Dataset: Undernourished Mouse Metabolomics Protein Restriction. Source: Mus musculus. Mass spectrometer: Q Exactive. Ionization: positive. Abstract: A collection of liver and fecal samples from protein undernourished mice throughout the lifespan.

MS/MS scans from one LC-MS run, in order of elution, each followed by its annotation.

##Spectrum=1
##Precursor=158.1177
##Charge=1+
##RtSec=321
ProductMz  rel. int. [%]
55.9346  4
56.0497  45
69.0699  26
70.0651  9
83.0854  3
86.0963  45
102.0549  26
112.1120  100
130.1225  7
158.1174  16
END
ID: Ion C8H16NO2+, likely [M+H]+ of C8H15NO2; structure open. Confidence 0.86.
Ranked candidates for C8H15NO2 [M+H]+: 13% 2-(ethenylamino)-4-methylpentanoic acid, C=CNC(CC(C)C)C(=O)O; 4% 2-methyl-4-(2-methylpropyl)-1,3-oxazolidin-5-one, CC(C)CC1NC(C)OC1=O; 83% something else

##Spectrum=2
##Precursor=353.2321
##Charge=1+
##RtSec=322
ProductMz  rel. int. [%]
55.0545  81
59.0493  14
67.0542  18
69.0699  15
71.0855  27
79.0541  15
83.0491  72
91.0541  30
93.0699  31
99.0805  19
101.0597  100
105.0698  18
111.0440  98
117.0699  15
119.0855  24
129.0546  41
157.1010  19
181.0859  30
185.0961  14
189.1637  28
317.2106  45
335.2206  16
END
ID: Ion formula C20H33O5+; adduct and structure open. Confidence 1.00.

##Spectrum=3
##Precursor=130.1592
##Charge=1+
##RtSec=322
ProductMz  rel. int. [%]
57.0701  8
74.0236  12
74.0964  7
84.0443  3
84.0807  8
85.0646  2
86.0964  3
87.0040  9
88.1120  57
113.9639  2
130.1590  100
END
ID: Ion formula C8H20N+; adduct and structure open. Class: Organonitrogen compounds. Confidence 1.00.
